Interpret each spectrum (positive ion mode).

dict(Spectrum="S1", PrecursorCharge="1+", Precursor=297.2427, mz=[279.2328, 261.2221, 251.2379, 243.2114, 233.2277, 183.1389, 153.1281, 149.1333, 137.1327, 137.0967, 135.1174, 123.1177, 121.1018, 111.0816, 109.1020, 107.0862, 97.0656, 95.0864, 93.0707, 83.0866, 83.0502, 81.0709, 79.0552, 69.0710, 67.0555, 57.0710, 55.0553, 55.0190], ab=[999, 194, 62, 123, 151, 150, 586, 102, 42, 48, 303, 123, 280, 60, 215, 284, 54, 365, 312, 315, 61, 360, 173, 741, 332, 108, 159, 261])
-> Main product ions: 279.2328 C18H31O2+, 153.1281 C10H17O+, 69.0710 C5H9+. The ion is C18H33O3+. (p = 1.00). RT 310 s.

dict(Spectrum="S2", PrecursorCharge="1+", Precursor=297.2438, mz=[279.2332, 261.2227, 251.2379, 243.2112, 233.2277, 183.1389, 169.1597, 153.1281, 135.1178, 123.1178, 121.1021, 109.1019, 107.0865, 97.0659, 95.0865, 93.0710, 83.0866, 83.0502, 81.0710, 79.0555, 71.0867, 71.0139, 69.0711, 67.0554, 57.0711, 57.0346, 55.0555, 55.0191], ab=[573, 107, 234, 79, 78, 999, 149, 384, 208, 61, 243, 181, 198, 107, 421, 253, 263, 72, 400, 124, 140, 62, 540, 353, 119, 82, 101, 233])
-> Fragment formulas: 279.2332 C18H31O2+, 183.1389 C11H19O2+, 153.1281 C10H17O+, 95.0865 C7H11+, 81.0710 C6H9+, 69.0711 C5H9+. Tentative composition C18H33O3+. (p = 0.76). RT 308 s.

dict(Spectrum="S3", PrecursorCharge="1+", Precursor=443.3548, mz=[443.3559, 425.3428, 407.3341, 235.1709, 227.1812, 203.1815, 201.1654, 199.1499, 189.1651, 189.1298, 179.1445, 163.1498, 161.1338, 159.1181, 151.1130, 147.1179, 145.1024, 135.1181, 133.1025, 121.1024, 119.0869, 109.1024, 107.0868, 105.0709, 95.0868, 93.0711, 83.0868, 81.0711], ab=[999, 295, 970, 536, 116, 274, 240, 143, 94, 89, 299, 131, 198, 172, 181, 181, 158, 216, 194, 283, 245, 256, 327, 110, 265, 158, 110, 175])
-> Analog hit: 22-Hydoxy-2-hopen-1-one | CC(C)(O)C1CCC2(C)C1CCC1(C)C2CCC2C3(C)C(=O)C=CC(C)(C)C3CCC21C | [M+H]+ | delta +1.9793 | +O -CH2. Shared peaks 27, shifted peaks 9. Likely C29H46O3, observed as [M+H]+. The link is tentative. RT 313 s.

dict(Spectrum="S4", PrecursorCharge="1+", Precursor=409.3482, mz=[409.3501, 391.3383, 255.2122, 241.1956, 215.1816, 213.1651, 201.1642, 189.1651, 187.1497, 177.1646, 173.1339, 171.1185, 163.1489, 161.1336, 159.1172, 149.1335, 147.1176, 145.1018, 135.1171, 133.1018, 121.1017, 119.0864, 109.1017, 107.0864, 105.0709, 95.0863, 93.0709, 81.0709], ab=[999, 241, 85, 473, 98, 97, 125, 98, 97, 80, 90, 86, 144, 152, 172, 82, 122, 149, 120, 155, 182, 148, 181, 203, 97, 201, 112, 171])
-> Fragments: 391.3383 C29H43+, 241.1956 C18H25+. The ion is C29H45O+. (p = 1.00). RT 312 s.

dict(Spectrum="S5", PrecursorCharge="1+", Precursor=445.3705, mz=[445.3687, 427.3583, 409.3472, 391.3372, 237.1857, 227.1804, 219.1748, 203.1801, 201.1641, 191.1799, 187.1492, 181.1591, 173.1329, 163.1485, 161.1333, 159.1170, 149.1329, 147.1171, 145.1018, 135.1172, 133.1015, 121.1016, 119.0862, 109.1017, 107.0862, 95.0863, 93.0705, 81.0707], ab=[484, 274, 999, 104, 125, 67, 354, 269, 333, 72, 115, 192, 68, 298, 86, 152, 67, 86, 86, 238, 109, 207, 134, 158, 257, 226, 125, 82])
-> Fragment formulas: 409.3472 C29H45O+, 219.1748 C15H23O+, 201.1641 C15H21+, 163.1485 C12H19+. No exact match. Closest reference: Panaxadiol, CC1(C)CCCC(C)(C2CCC3(C)C2C(O)CC2C4(C)CCC(O)C(C)(C)C4CCC23C)O1 ([M+H-H2O]+ 443.3884), shifted by +1.9793 (+O -CH2). 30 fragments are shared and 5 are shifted. That gives C29H49O3+. The link is tentative. RT 313 s.

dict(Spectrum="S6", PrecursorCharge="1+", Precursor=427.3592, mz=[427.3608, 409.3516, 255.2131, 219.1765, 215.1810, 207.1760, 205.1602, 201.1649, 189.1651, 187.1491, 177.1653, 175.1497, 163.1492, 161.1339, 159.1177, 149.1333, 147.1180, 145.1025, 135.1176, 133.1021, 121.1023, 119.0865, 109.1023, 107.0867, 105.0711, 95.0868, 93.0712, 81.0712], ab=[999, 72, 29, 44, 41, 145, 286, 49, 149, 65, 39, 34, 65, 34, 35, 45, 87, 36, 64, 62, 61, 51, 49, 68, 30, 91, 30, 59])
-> Assigned ions: 207.1760 C14H23O+, 205.1602 C14H21O+, 189.1651 C14H21+, 147.1180 C11H15+, 107.0867 C8H11+, 95.0868 C7H11+. The ion is C29H47O2+. (p = 1.00). RT 317 s.

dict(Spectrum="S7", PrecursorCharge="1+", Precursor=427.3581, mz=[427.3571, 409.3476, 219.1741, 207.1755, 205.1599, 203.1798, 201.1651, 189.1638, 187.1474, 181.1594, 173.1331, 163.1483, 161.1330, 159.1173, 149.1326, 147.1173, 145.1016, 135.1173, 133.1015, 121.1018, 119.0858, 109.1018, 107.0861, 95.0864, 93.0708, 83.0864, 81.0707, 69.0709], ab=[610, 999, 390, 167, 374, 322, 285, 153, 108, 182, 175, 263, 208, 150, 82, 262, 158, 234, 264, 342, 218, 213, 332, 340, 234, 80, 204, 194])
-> Fragment formulas: 409.3476 C29H45O+, 219.1741 C15H23O+, 205.1599 C14H21O+, 203.1798 C15H23+, 107.0861 C8H11+, 95.0864 C7H11+. The ion is C29H47O2+. (p = 0.99) Possibly an in-source product of S5. RT 311 s.

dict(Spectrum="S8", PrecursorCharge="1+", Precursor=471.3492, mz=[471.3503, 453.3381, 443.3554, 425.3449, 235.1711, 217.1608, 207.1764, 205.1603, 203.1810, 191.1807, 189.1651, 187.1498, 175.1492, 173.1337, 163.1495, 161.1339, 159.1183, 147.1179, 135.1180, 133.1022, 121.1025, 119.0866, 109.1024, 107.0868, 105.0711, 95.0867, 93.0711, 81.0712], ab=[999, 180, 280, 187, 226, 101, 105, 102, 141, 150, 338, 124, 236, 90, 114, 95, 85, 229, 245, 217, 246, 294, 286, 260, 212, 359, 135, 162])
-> Fragments: 189.1651 C14H21+, 135.1180 C10H15+, 119.0866 C9H11+, 109.1024 C8H13+, 107.0868 C8H11+, 95.0867 C7H11+. C30H46O4, [M+H]+: enoxolone or an isomer (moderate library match). CC1(C(=O)O)CCC2(C)CCC3(C)C(=CC(=O)C4C5(C)CCC(O)C(C)(C)C5CCC43C)C2C1 Could also be CC1(C(=O)O)CCC2(C)CCC3(C)C(=C2C1)CC(=O)C1C2(C)CCC(O)C(C)(C)C2CCC13C. RT 317 s.

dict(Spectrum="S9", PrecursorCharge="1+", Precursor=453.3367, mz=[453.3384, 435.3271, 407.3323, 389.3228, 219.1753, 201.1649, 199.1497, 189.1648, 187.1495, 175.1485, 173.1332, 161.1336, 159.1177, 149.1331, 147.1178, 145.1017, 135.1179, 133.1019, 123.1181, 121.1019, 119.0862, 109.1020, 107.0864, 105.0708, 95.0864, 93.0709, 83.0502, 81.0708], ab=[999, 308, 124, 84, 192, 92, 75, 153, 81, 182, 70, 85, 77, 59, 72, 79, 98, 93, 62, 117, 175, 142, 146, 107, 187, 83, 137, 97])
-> Assigned ions: 435.3271 C30H43O2+, 219.1753 C15H23O+, 175.1485 C13H19+, 95.0864 C7H11+. The ion is C30H45O3+. (p = 1.00). RT 310 s.

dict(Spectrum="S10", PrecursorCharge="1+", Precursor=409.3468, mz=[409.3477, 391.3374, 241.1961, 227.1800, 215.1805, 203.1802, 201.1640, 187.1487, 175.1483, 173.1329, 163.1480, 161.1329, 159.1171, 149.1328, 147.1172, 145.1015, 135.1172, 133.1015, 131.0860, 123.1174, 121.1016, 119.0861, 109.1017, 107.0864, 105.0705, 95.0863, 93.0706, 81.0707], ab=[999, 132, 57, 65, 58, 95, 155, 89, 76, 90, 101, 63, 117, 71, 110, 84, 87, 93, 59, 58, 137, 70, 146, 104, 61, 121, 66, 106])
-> Assigned ions: 391.3374 C29H43+, 201.1640 C15H21+, 109.1017 C8H13+. Tentative composition C29H45O+. (p = 0.78). RT 309 s.

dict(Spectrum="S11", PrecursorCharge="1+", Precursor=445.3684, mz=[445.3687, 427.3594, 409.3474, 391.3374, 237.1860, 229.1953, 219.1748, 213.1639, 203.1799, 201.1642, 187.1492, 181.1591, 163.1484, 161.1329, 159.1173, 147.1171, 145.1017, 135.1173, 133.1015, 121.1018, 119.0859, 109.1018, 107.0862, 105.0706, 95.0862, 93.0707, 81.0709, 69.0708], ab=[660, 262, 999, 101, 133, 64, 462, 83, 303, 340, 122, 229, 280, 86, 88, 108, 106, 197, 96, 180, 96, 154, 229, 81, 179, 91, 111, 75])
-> Fragment formulas: 409.3474 C29H45O+, 219.1748 C15H23O+, 203.1799 C15H23+, 201.1642 C15H21+. Level 3: related to the [M+H-H2O]+ ion of Panaxadiol, CC1(C)CCCC(C)(C2CCC3(C)C2C(O)CC2C4(C)CCC(O)C(C)(C)C4CCC23C)O1, with +O -CH2 (+1.9793 Da). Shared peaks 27, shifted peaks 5. That gives C29H49O3+. Treat the relationship as a lead only. RT 311 s.

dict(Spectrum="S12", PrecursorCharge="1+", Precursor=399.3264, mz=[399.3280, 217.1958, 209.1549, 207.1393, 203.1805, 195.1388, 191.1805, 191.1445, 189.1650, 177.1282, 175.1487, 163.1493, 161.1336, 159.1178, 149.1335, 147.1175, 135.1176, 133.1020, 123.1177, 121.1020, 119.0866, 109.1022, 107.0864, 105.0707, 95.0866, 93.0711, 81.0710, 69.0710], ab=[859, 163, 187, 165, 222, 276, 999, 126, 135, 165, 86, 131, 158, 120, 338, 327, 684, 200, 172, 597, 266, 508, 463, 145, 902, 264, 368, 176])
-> Peaks explained: 191.1805 C14H23+, 135.1176 C10H15+, 109.1022 C8H13+, 95.0866 C7H11+. Level 3: related to the [M+H-2H2O]+ ion of Obeticholic acid, CCC1C(O)C2C3CCC(C(C)CCC(=O)O)C3(C)CCC2C2(C)CCC(O)CC12, with +CH2 (+14.0157 Da). 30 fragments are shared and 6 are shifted. Ion formula C27H43O2+. Suggests one more CH2 (methylated form or homolog). The link is tentative. RT 314 s.

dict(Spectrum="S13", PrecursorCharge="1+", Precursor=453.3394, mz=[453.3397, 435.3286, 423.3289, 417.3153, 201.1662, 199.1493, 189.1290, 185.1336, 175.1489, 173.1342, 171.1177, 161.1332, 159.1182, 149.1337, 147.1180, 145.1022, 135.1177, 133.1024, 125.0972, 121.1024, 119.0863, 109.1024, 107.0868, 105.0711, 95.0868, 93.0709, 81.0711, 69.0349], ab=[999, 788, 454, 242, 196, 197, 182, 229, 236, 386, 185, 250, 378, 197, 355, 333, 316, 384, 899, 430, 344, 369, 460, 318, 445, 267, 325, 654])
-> Fragments: 435.3286 C30H43O2+, 125.0972 C8H13O+, 69.0349 C4H5O+. The ion is C30H45O3+. (p = 1.00). RT 317 s.

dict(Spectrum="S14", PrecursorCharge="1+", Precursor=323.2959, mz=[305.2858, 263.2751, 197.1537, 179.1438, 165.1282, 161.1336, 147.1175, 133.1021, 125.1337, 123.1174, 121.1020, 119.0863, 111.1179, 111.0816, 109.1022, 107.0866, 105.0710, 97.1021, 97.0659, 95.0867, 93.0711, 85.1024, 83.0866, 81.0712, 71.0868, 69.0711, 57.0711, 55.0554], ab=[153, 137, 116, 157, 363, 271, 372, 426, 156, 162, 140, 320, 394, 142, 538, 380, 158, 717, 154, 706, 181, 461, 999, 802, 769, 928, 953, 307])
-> Main product ions: 83.0866 C6H11+, 69.0711 C5H9+, 57.0711 C4H9+. The ion is C21H39O2+. (p = 1.00). RT 316 s.

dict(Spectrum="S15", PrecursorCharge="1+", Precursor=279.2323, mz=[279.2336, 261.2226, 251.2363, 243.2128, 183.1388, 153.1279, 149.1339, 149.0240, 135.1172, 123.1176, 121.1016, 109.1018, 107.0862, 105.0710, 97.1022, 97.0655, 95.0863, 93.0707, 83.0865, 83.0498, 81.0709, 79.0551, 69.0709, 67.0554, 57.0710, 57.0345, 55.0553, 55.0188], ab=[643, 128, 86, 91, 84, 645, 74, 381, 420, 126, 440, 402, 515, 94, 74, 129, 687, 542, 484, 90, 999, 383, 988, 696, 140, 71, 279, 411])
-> Fragments: 153.1279 C10H17O+, 95.0863 C7H11+, 93.0707 C7H9+, 81.0709 C6H9+, 69.0709 C5H9+, 67.0554 C5H7+. The ion is C18H31O2+. (p = 1.00). RT 311 s.

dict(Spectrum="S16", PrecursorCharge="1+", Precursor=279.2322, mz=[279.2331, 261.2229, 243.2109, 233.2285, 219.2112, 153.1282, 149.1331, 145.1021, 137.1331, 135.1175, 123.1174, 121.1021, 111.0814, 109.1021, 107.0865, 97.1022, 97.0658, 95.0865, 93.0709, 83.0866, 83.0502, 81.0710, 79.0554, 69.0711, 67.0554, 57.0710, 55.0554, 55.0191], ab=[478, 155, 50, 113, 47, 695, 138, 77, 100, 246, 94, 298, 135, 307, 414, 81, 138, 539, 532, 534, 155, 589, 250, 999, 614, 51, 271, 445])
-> Peaks explained: 153.1282 C10H17O+, 81.0710 C6H9+, 69.0711 C5H9+, 67.0554 C5H7+. The ion is C18H31O2+. (p = 1.00). RT 309 s.

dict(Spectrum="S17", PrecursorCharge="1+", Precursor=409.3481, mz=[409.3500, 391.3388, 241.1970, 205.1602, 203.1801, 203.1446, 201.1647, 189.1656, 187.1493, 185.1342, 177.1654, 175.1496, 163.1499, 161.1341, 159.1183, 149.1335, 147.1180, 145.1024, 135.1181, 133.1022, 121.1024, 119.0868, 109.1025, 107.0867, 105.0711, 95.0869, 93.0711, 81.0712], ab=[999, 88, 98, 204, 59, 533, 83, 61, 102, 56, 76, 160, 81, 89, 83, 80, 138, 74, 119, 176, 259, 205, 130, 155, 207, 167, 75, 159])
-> Fragment formulas: 205.1602 C14H21O+, 203.1446 C14H19O+, 133.1022 C10H13+, 119.0868 C9H11+, 105.0711 C8H9+, 95.0869 C7H11+. The ion is C29H45O+. (p = 1.00). RT 315 s.

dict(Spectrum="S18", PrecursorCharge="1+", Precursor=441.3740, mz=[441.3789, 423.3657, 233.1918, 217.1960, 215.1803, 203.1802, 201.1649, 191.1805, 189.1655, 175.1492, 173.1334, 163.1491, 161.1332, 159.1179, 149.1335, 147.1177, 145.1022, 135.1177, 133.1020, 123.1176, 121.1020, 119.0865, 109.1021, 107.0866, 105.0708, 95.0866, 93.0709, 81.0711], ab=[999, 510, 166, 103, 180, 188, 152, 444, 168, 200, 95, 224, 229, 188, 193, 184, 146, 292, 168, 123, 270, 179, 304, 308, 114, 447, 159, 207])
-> The precursor loses H2O (water) to 423.3657. 22-Hydoxy-2-hopen-1-one, C30H48O2, [M+H]+, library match (level 2). SMILES CC(C)(O)C1CCC2(C)C1CCC1(C)C2CCC2C3(C)C(=O)C=CC(C)(C)C3CCC21C. RT 316 s.

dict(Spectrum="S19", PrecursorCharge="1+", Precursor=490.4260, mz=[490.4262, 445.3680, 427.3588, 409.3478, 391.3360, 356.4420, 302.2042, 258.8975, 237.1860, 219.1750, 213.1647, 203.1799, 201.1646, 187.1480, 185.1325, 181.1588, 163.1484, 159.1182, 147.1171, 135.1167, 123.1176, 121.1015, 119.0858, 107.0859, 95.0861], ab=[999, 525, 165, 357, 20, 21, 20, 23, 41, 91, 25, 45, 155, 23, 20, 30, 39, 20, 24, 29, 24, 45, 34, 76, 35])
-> Assigned ions: 445.3680 C29H49O3+, 427.3588 C29H47O2+, 409.3478 C29H45O+, 219.1750 C15H23O+, 201.1646 C15H21+, 107.0859 C8H11+. The ion is C31H56NO3+. (p = 0.91). RT 314 s.

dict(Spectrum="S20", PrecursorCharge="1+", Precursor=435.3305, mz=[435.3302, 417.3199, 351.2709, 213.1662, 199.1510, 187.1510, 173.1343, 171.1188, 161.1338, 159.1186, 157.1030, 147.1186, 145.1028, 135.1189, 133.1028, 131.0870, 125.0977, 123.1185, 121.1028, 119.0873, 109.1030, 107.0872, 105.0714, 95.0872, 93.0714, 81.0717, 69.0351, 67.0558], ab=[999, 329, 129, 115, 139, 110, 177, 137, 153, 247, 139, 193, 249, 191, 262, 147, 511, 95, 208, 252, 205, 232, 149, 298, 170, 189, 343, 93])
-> Fragment formulas: 417.3199 C30H41O+, 133.1028 C10H13+, 125.0977 C8H13O+. The ion is C30H43O2+. (p = 1.00). RT 317 s.

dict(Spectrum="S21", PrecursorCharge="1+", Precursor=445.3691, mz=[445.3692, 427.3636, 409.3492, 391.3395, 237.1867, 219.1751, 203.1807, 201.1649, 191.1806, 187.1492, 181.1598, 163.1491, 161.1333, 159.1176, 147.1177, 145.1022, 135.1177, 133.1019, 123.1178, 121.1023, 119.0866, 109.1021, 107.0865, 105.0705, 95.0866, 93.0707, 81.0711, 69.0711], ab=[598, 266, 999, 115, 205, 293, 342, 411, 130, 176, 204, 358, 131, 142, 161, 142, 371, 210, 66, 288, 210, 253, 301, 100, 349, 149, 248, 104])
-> Main product ions: 409.3492 C29H45O+, 201.1649 C15H21+. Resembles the [M+H]+ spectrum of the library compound (CC(=O)OC(C)(C)C1CCC(C)(C2CCC3(C)C2CCC2C4(C)CCC(O)C(C)(C)C4CCC23C)O1, m/z 503.4095); the precursor differs by -C3H6O. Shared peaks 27, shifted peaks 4. So [M+H]+ of C29H48O3. The link is tentative. Co-elutes with S19, which gives this ion as a fragment: possibly formed in the source. RT 316 s.

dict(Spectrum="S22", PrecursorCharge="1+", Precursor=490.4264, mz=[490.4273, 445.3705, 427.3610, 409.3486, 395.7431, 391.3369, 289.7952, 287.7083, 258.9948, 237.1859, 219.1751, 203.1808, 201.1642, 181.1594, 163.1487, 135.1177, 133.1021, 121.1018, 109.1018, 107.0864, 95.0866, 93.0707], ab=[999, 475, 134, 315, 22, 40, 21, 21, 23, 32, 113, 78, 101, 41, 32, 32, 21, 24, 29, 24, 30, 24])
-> Fragment formulas: 445.3705 C29H49O3+, 427.3610 C29H47O2+, 409.3486 C29H45O+, 219.1751 C15H23O+, 203.1808 C15H23+, 201.1642 C15H21+. The ion is C31H56NO3+. (p = 0.91). RT 311 s.

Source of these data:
Organism or sample type: Tabernaemontana coffeoides
Mass spectrometer: Q Exactive
Preparation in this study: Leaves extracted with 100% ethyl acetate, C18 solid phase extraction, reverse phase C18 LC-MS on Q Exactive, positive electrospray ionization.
Sample: method: Q Exactive, reverse phase C18, ESI positive; material: leaves; extract: ethyl acetate (100%)
Project: sdiv ecometabolomics toydataset
Keywords: ecometabolomics
